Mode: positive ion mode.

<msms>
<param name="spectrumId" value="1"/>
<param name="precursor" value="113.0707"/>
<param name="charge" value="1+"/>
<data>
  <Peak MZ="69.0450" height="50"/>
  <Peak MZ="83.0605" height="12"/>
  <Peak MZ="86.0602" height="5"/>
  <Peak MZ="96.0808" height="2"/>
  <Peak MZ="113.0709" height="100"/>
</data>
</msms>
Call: The ion is C5H9N2O+. Likely class: Azoles. Confidence 1.00. RT = 705 s.
Annotated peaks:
69.0450: C3H5N2+ (C2H4O lost)
83.0605: C4H7N2+ (CH2O lost)
86.0602: C4H8NO+ (HCN lost)
113.0709: C5H9N2O+ precursor

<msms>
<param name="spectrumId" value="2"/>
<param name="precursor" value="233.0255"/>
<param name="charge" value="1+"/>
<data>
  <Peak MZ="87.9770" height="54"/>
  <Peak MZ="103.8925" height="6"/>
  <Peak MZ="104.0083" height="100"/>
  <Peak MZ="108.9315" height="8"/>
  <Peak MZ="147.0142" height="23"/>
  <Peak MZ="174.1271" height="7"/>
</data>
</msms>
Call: Not annotated. RT = 602 s

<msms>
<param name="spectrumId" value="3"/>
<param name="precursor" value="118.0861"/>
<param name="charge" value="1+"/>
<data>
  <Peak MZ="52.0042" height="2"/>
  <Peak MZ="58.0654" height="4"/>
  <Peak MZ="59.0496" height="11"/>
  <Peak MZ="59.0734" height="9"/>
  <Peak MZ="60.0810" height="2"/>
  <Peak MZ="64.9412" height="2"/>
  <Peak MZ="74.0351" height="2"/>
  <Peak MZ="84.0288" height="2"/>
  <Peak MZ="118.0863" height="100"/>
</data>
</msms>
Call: The ion is C5H12NO2+. Confidence 1.00. RT = 608 s.
Possible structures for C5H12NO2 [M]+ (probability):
24% methoxycarbonyl(trimethyl)azanium, COC(=O)[N+](C)(C)C
4% C[N+](C)(C)COC=O (in silico)
72% not listed
Annotated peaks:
58.0654: C3H8N+ (C2H4O2 lost)
59.0496: C3H7O+ (C2H5NO lost)
60.0810: C3H10N+ (C2H2O2 lost)
118.0863: C5H12NO2+ precursor

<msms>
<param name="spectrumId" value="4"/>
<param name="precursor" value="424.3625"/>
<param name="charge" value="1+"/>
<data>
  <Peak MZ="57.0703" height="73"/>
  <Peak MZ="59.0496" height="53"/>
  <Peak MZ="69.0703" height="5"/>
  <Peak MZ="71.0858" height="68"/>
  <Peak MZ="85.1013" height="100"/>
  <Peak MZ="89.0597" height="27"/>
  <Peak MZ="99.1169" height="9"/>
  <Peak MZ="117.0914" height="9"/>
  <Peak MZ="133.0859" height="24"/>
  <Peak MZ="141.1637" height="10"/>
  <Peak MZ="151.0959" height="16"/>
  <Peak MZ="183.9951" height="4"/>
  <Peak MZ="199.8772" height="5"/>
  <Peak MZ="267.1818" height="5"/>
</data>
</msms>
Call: Ion C22H50NO6+, likely [M+NH4]+ of C22H46O6; structure open. Confidence 0.92. RT = 425 s.
Annotated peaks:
57.0703: C4H9+
59.0496: C3H7O+
69.0703: C5H9+
71.0858: C5H11+
85.1013: C6H13+
99.1169: C7H15+
117.0914: C6H13O2+
141.1637: C10H21+
151.0959: C6H15O4+

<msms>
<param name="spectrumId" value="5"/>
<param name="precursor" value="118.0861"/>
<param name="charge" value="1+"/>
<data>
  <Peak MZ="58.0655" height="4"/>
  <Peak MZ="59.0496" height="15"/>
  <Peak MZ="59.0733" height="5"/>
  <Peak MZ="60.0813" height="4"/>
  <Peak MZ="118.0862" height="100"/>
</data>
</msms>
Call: The ion is C5H12NO2+. Confidence 1.00. RT = 673 s.
Annotated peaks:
58.0655: C3H8N+ (C2H4O2 lost)
59.0496: C3H7O+ (C2H5NO lost)
60.0813: C3H10N+ (C2H2O2 lost)
118.0862: C5H12NO2+ precursor

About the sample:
Mass spectrometer: Q Exactive
Preparation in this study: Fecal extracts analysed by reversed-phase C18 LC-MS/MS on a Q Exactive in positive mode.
This injection: run type: medium control
Title: ONR Primary - Rat - fecal
